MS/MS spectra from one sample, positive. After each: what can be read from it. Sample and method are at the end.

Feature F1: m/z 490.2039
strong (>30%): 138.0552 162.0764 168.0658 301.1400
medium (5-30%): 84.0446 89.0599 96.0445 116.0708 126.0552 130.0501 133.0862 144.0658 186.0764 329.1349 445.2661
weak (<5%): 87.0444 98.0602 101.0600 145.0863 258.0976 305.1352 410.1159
Ion C20H32N3O11+, likely [M+H]+ of C20H31N3O11; structure open. Likely class: Carboxylic acids and derivatives. (p = 0.90). It comes off at 3.6 min.
Annotated peaks: m/z 84.0446 C4H6NO+; m/z 87.0444 C4H7O2+; m/z 89.0599 C4H9O2+; m/z 96.0445 C5H6NO+; m/z 98.0602 C5H8NO+; m/z 116.0708 C5H10NO2+; m/z 126.0552 C6H8NO2+; m/z 130.0501 C5H8NO3+; m/z 138.0552 C7H8NO2+; m/z 144.0658 C6H10NO3+; m/z 162.0764 C6H12NO4+; m/z 168.0658 C8H10NO3+; m/z 186.0764 C8H12NO4+; m/z 258.0976 C11H16NO6+; m/z 301.1400 C13H21N2O6+ (loss of C7H11NO5); m/z 305.1352 C12H21N2O7+ (loss of C8H11NO4); m/z 329.1349 C14H21N2O7+ (loss of C6H11NO4)
Possible structures for C20H31N3O11 [M+H]+ (probability): COC(=O)CCC(NC(=O)C(C)NC(=O)C(C)OC1C(O)C2COC(O2)C1NC(C)=O)C(=O)O (in silico), p=13%; none of these, p=87%

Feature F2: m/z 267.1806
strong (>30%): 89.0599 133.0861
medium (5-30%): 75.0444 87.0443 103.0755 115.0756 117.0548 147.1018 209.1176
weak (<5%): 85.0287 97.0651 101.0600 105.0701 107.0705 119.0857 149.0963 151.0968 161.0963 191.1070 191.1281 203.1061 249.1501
Ion C12H27O6+, likely [M+H]+ of C12H26O6; structure open. (p = 0.97). It comes off at 3.6 min.
Annotated peaks: m/z 75.0444 C3H7O2+ (loss of C9H20O4); m/z 85.0287 C4H5O2+ (loss of C8H22O4); m/z 87.0443 C4H7O2+ (loss of C8H20O4); m/z 89.0599 C4H9O2+ (loss of C8H18O4); m/z 97.0651 C6H9O+ (loss of C6H18O5); m/z 103.0755 C5H11O2+ (loss of C7H16O4); m/z 115.0756 C6H11O2+ (loss of C6H16O4); m/z 117.0548 C5H9O3+ (loss of C7H18O3); m/z 147.1018 C7H15O3+ (loss of C5H12O3); m/z 151.0968 C6H15O4+ (loss of C6H12O2)

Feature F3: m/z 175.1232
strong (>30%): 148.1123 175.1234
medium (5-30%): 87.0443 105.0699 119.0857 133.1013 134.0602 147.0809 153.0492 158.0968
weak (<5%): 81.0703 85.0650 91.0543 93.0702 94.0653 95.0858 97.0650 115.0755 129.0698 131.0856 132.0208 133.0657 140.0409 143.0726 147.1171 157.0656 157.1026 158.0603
Composition C11H15N2+; not identified further. (p = 0.99). It comes off at 3.8 min.
Annotated peaks: m/z 81.0703 C6H9+ (loss of C5H6N2); m/z 91.0543 C7H7+ (loss of C4H8N2); m/z 93.0702 C7H9+ (loss of C4H6N2); m/z 94.0653 C6H8N+ (loss of C5H7N); m/z 95.0858 C7H11+ (loss of C4H4N2); m/z 105.0699 C8H9+ (loss of C3H6N2); m/z 119.0857 C9H11+ (loss of C2H4N2); m/z 129.0698 C10H9+ (loss of CH6N2); m/z 131.0856 C10H11+ (loss of CH4N2); m/z 148.1123 C10H14N+ (loss of HCN); m/z 158.0968 C11H12N+ (loss of NH3); m/z 175.1234 C11H15N2+ precursor

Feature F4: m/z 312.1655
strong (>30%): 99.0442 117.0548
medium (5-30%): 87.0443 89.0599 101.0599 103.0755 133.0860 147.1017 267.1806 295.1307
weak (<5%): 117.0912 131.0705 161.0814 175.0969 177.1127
Ion C12H26NO8+, likely [M+NH4]+ of C12H22O8; structure open. (p = 0.97). It comes off at 3.9 min.
Annotated peaks: m/z 87.0443 C4H7O2+; m/z 89.0599 C4H9O2+; m/z 99.0442 C5H7O2+; m/z 101.0599 C5H9O2+; m/z 103.0755 C5H11O2+; m/z 117.0548 C5H9O3+ (loss of C7H17NO5); m/z 147.1017 C7H15O3+ (loss of C5H11NO5)
Possible structures for C12H22O8 [M+NH4]+ (probability): O=C(O)CCOCCOCCOCCOCCC(=O)O, p=27%; none of these, p=73%

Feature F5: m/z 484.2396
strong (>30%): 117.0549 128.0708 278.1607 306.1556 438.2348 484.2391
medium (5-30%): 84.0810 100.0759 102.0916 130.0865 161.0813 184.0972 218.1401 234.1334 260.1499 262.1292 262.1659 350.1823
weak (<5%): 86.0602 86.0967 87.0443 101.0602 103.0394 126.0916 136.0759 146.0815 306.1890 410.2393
Composition C20H38NO12+; not identified further. Likely class: Carboxylic acids and derivatives. (p = 0.97). It comes off at 3.9 min.
Annotated peaks: m/z 84.0810 C5H10N+; m/z 86.0602 C4H8NO+; m/z 86.0967 C5H12N+; m/z 87.0443 C4H7O2+; m/z 100.0759 C5H10NO+; m/z 102.0916 C5H12NO+; m/z 103.0394 C4H7O3+; m/z 117.0549 C5H9O3+; m/z 126.0916 C7H12NO+; m/z 128.0708 C6H10NO2+; m/z 130.0865 C6H12NO2+; m/z 136.0759 C8H10NO+; m/z 146.0815 C6H12NO3+; m/z 161.0813 C7H13O4+; m/z 184.0972 C9H14NO3+; m/z 234.1334 C10H20NO5+; m/z 260.1499 C12H22NO5+; m/z 262.1292 C11H20NO6+; m/z 262.1659 C12H24NO5+; m/z 278.1607 C12H24NO6+; m/z 306.1556 C13H24NO7+ (loss of C7H14O5); m/z 350.1823 C15H28NO8+ (loss of C5H10O4); m/z 410.2393 C18H36NO9+ (loss of C2H2O3); m/z 438.2348 C19H36NO10+ (loss of CH2O2); m/z 484.2391 C20H38NO12+ precursor

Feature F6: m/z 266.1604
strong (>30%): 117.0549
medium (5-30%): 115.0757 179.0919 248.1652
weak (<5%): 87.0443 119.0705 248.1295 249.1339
Composition C11H24NO6+; not identified further. (p = 0.96). It comes off at 4.0 min.
Annotated peaks: m/z 115.0757 C6H11O2+ (loss of C5H13NO4); m/z 117.0549 C5H9O3+ (loss of C6H15NO3); m/z 179.0919 C7H15O5+ (loss of C4H9NO); m/z 249.1339 C11H21O6+ (loss of NH3)

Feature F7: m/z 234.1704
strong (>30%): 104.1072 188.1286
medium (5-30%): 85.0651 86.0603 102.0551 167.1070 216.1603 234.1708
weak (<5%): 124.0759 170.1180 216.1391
Composition C11H24NO4+; not identified further. Likely class: Organooxygen compounds. (p = 1.00). It comes off at 4.1 min.
Annotated peaks: m/z 85.0651 C5H9O+ (loss of C6H15NO3); m/z 86.0603 C4H8NO+ (loss of C7H16O3); m/z 102.0551 C4H8NO2+ (loss of C7H16O2); m/z 104.1072 C5H14NO+ (loss of C6H10O3); m/z 167.1070 C10H15O2+ (loss of CH9NO2); m/z 170.1180 C9H16NO2+ (loss of C2H8O2); m/z 188.1286 C9H18NO3+ (loss of C2H6O); m/z 216.1603 C11H22NO3+ (loss of H2O); m/z 234.1708 C11H24NO4+ precursor

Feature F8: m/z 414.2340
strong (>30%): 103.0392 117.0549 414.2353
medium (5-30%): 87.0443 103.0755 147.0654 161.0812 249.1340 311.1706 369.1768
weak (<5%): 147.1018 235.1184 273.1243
Ion C17H36NO10+, likely [M+NH4]+ of C17H32O10; structure open. Likely class: Carboxylic acids and derivatives. (p = 0.96). It comes off at 4.1 min.
Annotated peaks: m/z 87.0443 C4H7O2+; m/z 103.0392 C4H7O3+; m/z 103.0755 C5H11O2+; m/z 117.0549 C5H9O3+; m/z 147.0654 C6H11O4+; m/z 161.0812 C7H13O4+; m/z 249.1340 C11H21O6+ (loss of C6H15NO4); m/z 311.1706 C13H27O8+ (loss of C4H9NO2); m/z 369.1768 C15H29O10+ (loss of C2H7N); m/z 414.2353 C17H36NO10+ precursor
Possible structures for C17H32O10 [M+NH4]+ (probability): COC(=O)CCOCCOCCOCCOCCOCCOCC(=O)OC, p=19%; COC(=O)CCOCCOCCOCCOCCOCCOCCC(=O)O, p=9%; CCOC(=O)COCCOCCOCCOCCOCCOCC(=O)OC (in silico), p=8%; none of these, p=64%

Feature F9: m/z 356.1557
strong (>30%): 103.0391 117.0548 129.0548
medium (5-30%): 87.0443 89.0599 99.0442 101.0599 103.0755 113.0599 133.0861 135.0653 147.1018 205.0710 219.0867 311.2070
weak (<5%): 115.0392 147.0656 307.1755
Ion C13H26NO10+, likely [M+NH4]+ of C13H22O10; structure open. (p = 0.93). It comes off at 4.2 min.
Annotated peaks: m/z 87.0443 C4H7O2+; m/z 89.0599 C4H9O2+; m/z 99.0442 C5H7O2+; m/z 101.0599 C5H9O2+; m/z 103.0391 C4H7O3+; m/z 103.0755 C5H11O2+; m/z 113.0599 C6H9O2+; m/z 115.0392 C5H7O3+; m/z 117.0548 C5H9O3+; m/z 129.0548 C6H9O3+; m/z 135.0653 C5H11O4+; m/z 147.1018 C7H15O3+; m/z 205.0710 C8H13O6+ (loss of C5H13NO4); m/z 219.0867 C9H15O6+ (loss of C4H11NO4)

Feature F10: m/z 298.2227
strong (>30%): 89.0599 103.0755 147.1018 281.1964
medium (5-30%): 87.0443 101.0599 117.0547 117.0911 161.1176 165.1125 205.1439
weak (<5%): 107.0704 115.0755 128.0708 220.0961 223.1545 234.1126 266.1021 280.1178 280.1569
Ion C13H32NO6+, likely [M+NH4]+ of C13H28O6; structure open. Likely class: Organooxygen compounds. (p = 0.96). It comes off at 4.2 min.
Annotated peaks: m/z 87.0443 C4H7O2+; m/z 89.0599 C4H9O2+; m/z 101.0599 C5H9O2+ (loss of C8H23NO4); m/z 103.0755 C5H11O2+ (loss of C8H21NO4); m/z 107.0704 C4H11O3+ (loss of C9H21NO3); m/z 117.0547 C5H9O3+ (loss of C8H23NO3); m/z 117.0911 C6H13O2+ (loss of C7H19NO4); m/z 147.1018 C7H15O3+ (loss of C6H17NO3); m/z 161.1176 C8H17O3+ (loss of C5H15NO3); m/z 165.1125 C7H17O4+ (loss of C6H15NO2); m/z 205.1439 C10H21O4+ (loss of C3H11NO2); m/z 281.1964 C13H29O6+ (loss of NH3)
Possible structures for C13H28O6 [M+NH4]+ (probability): OCCCOCCCOCCCOCCOCCO (in silico), p=9%; OCCCOCC(COCCCO)COCCCO, p=3%; COCCOCCCOCCOCCOCCOC (in silico), p=3%; OCCCOCCCOCCOCCOCCCO (in silico), p=3%; none of these, p=82%

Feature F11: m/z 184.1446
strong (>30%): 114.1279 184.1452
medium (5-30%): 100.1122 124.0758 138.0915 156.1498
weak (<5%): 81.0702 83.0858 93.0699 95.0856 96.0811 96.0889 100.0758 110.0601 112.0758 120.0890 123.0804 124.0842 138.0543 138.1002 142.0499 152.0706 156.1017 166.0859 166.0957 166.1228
Ion C9H18N3O+, likely [M+H]+ of C9H17N3O; structure open. (p = 0.91). It comes off at 4.2 min.
Annotated peaks: m/z 83.0858 C6H11+ (loss of C3H7N3O); m/z 100.0758 C5H10NO+ (loss of C4H8N2); m/z 100.1122 C6H14N+ (loss of C3H4N2O); m/z 110.0601 C6H8NO+ (loss of C3H10N2); m/z 112.0758 C6H10NO+ (loss of C3H8N2); m/z 114.1279 C7H16N+ (loss of C2H2N2O); m/z 124.0758 C7H10NO+ (loss of C2H8N2); m/z 138.0915 C8H12NO+ (loss of CH6N2); m/z 156.1498 C8H18N3+ (loss of CO); m/z 184.1452 C9H18N3O+ precursor
Possible structures for C9H17N3O [M+H]+ (probability): 2-amino-4-hexyl-1,4-dihydroimidazol-5-one, CCCCCCC1N=C(N)NC1=O, p=14%; CCCCCC1C(=O)N=C(N)N1C (in silico), p=9%; none of these, p=77%

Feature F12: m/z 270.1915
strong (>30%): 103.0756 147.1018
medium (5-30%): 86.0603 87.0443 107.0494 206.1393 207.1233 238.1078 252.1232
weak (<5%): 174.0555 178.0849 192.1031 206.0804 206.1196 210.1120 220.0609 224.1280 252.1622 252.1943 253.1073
Ion C11H28NO6+, likely [M+NH4]+ of C11H24O6; structure open. Likely class: Organooxygen compounds. (p = 0.94). It comes off at 4.2 min.
Annotated peaks: m/z 87.0443 C4H7O2+ (loss of C7H21NO4); m/z 103.0756 C5H11O2+ (loss of C6H17NO4); m/z 107.0494 C7H7O+ (loss of C4H21NO5); m/z 147.1018 C7H15O3+ (loss of C4H13NO3); m/z 206.1393 C9H20NO4+ (loss of C2H8O2); m/z 207.1233 C9H19O5+ (loss of C2H9NO)
Possible structures for C11H24O6 [M+NH4]+ (probability): 1,1-dimethoxy-2-[2-[2-(2-methoxyethoxy)ethoxy]ethoxy]ethane, COCCOCCOCCOCC(OC)OC, p=33%; 2,5,8,11,14-Pentaoxahexadecan-16-ol, COCCOCCOCCOCCOCCO, p=31%; none of these, p=36%

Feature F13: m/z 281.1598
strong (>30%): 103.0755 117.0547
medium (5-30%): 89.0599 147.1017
Ion C12H25O7+, likely [M+H]+ of C12H24O7; structure open. (p = 0.99). It comes off at 4.3 min.
Annotated peaks: m/z 89.0599 C4H9O2+ (loss of C8H16O5); m/z 103.0755 C5H11O2+ (loss of C7H14O5); m/z 117.0547 C5H9O3+ (loss of C7H16O4); m/z 147.1017 C7H15O3+ (loss of C5H10O4)
Possible structures for C12H24O7 [M+H]+ (probability): COCCOCCOCCOCCOCC(=O)OC, p=47%; COCCOCCOCCOCCOC(=O)COC, p=4%; none of these, p=49%

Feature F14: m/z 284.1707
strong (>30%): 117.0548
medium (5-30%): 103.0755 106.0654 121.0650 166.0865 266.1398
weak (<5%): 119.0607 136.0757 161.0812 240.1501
Ion C11H26NO7+, likely [M+NH4]+ of C11H22O7; structure open. (p = 0.96). It comes off at 4.4 min.
Annotated peaks: m/z 103.0755 C5H11O2+ (loss of C6H15NO5); m/z 117.0548 C5H9O3+ (loss of C6H17NO4); m/z 121.0650 C8H9O+ (loss of C3H17NO6); m/z 166.0865 C9H12NO2+ (loss of C2H14O5)

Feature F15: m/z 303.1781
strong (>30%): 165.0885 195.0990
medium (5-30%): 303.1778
Composition C11H23N6O4+; not identified further. (p = 0.90). It comes off at 4.4 min.
Annotated peaks: m/z 165.0885 C6H9N6+ (loss of C5H14O4); m/z 303.1778 C11H23N6O4+ precursor

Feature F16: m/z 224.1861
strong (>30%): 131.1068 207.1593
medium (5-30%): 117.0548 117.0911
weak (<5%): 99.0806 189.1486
Ion C10H26NO4+, likely [M+NH4]+ of C10H22O4; structure open. Likely class: Organooxygen compounds. (p = 0.98). It comes off at 4.5 min.
Annotated peaks: m/z 117.0548 C5H9O3+ (loss of C5H17NO); m/z 117.0911 C6H13O2+ (loss of C4H13NO2); m/z 131.1068 C7H15O2+ (loss of C3H11NO2); m/z 189.1486 C10H21O3+ (loss of H2O + NH3); m/z 207.1593 C10H23O4+ (loss of NH3)
Possible structures for C10H22O4 [M+NH4]+ (probability): COCC(C)OCC(C)OCC(C)O, p=8%; 3-[3-(3-methoxypropoxy)propoxy]propan-1-ol, COCCCOCCCOCCCO, p=7%; 1-[1-(2-methoxypropoxy)propan-2-yloxy]propan-2-ol, COC(C)COCC(C)OCC(C)O, p=7%; 1-[2-(2-methoxypropoxy)propoxy]propan-2-ol, COC(C)COC(C)COCC(C)O, p=3%; none of these, p=75%

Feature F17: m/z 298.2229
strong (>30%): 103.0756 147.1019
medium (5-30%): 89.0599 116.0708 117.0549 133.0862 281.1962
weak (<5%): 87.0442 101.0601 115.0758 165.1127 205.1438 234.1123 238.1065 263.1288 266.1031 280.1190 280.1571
Ion C13H32NO6+, likely [M+NH4]+ of C13H28O6; structure open. Likely class: Organooxygen compounds. (p = 0.97). It comes off at 4.5 min.
Annotated peaks: m/z 87.0442 C4H7O2+; m/z 89.0599 C4H9O2+; m/z 103.0756 C5H11O2+ (loss of C8H21NO4); m/z 117.0549 C5H9O3+ (loss of C8H23NO3); m/z 147.1019 C7H15O3+ (loss of C6H17NO3); m/z 205.1438 C10H21O4+ (loss of C3H11NO2); m/z 281.1962 C13H29O6+ (loss of NH3)

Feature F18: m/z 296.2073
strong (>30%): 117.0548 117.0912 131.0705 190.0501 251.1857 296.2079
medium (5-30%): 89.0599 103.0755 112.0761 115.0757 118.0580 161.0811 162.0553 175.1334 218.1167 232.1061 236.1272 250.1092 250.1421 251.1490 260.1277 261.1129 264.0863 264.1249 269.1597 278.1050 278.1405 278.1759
Ion C13H30NO6+, likely [M+NH4]+ of C13H26O6; structure open. (p = 0.93). It comes off at 4.6 min.
Annotated peaks: m/z 89.0599 C4H9O2+; m/z 103.0755 C5H11O2+ (loss of C8H19NO4); m/z 115.0757 C6H11O2+ (loss of C7H19NO4); m/z 117.0548 C5H9O3+ (loss of C8H21NO3); m/z 117.0912 C6H13O2+ (loss of C7H17NO4); m/z 131.0705 C6H11O3+ (loss of C7H19NO3); m/z 161.0811 C7H13O4+ (loss of C6H17NO2); m/z 175.1334 C9H19O3+ (loss of C4H11NO3); m/z 251.1490 C11H23O6+ (loss of C2H7N); m/z 251.1857 C12H27O5+ (loss of CH3NO); m/z 296.2079 C13H30NO6+ precursor

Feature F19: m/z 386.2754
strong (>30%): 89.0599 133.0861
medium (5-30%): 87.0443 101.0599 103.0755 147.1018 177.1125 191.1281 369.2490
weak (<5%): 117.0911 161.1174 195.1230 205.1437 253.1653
Ion C17H40NO8+, likely [M+NH4]+ of C17H36O8; structure open. Likely class: Organooxygen compounds. (p = 0.96). It comes off at 4.7 min.
Annotated peaks: m/z 87.0443 C4H7O2+; m/z 89.0599 C4H9O2+; m/z 101.0599 C5H9O2+; m/z 103.0755 C5H11O2+; m/z 117.0911 C6H13O2+; m/z 147.1018 C7H15O3+; m/z 177.1125 C8H17O4+; m/z 191.1281 C9H19O4+ (loss of C8H21NO4); m/z 205.1437 C10H21O4+ (loss of C7H19NO4); m/z 369.2490 C17H37O8+ (loss of NH3)

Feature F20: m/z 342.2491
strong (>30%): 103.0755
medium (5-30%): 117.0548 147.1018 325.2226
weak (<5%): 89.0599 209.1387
Ion C15H36NO7+, likely [M+NH4]+ of C15H32O7; structure open. Likely class: Organooxygen compounds. (p = 0.97). It comes off at 4.7 min.
Annotated peaks: m/z 89.0599 C4H9O2+; m/z 103.0755 C5H11O2+; m/z 117.0548 C5H9O3+; m/z 147.1018 C7H15O3+ (loss of C8H21NO4); m/z 209.1387 C9H21O5+ (loss of C6H15NO2); m/z 325.2226 C15H33O7+ (loss of NH3)
Possible structures for C15H32O7 [M+NH4]+ (probability): CCOCCOCCOCCOCCOCCOCCOC, p=13%; COCCOCCOCCOCCOCCCOCCCO (in silico), p=4%; COCCOCCCOCCOCCOCCOCCOC (in silico), p=4%; COCCOCCOCCOCCOCC(C)OCC(C)O (in silico), p=3%; none of these, p=76%

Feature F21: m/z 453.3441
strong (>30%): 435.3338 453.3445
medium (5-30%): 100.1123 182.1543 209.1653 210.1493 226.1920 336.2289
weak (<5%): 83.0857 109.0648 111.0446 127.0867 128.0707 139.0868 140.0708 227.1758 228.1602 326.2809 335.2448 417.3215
Composition C24H45N4O4+; not identified further. Likely class: Lactams. (p = 1.00). It comes off at 4.7 min.
Annotated peaks: m/z 83.0857 C6H11+; m/z 100.1123 C6H14N+; m/z 111.0446 C6H7O2+; m/z 128.0707 C6H10NO2+; m/z 139.0868 C7H11N2O+; m/z 140.0708 C7H10NO2+; m/z 182.1543 C11H20NO+; m/z 209.1653 C12H21N2O+; m/z 210.1493 C12H20NO2+; m/z 226.1920 C12H24N3O+; m/z 227.1758 C12H23N2O2+; m/z 228.1602 C12H22NO3+; m/z 326.2809 C18H36N3O2+ (loss of C6H9NO2); m/z 336.2289 C18H30N3O3+ (loss of C6H15NO); m/z 435.3338 C24H43N4O3+ (loss of H2O); m/z 453.3445 C24H45N4O4+ precursor

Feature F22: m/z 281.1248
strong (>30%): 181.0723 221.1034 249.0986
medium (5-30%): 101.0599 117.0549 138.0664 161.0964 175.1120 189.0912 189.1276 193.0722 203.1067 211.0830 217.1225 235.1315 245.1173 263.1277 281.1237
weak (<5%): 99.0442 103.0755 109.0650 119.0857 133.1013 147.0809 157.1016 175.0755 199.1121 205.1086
Ion C12H17N4O4+, likely [M+H]+ of C12H16N4O4; structure open. Likely class: Imidazopyrimidines. (p = 0.96). It comes off at 4.7 min.
Annotated peaks: m/z 99.0442 C5H7O2+ (loss of C7H10N4O2); m/z 101.0599 C5H9O2+ (loss of C7H8N4O2); m/z 103.0755 C5H11O2+ (loss of C7H6N4O2); m/z 117.0549 C5H9O3+ (loss of C7H8N4O); m/z 138.0664 C6H8N3O+ (loss of C6H9NO3); m/z 147.0809 C10H11O+ (loss of C2H6N4O3); m/z 181.0723 C7H9N4O2+ (loss of C5H8O2); m/z 193.0722 C8H9N4O2+ (loss of C4H8O2); m/z 211.0830 C8H11N4O3+ (loss of C4H6O); m/z 221.1034 C10H13N4O2+ (loss of C2H4O2); m/z 249.0986 C11H13N4O3+ (loss of CH4O); m/z 281.1237 C12H17N4O4+ precursor
Possible structures for C12H16N4O4 [M+H]+ (probability): methyl 4-(3,7-dimethyl-2,6-dioxopurin-1-yl)butanoate, COC(=O)CCCn1c(=O)c2c(ncn2C)n(C)c1=O (in silico), p=22%; none of these, p=78%

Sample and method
Source given for the study: environmental samples
Acquired on: Q Exactive
Study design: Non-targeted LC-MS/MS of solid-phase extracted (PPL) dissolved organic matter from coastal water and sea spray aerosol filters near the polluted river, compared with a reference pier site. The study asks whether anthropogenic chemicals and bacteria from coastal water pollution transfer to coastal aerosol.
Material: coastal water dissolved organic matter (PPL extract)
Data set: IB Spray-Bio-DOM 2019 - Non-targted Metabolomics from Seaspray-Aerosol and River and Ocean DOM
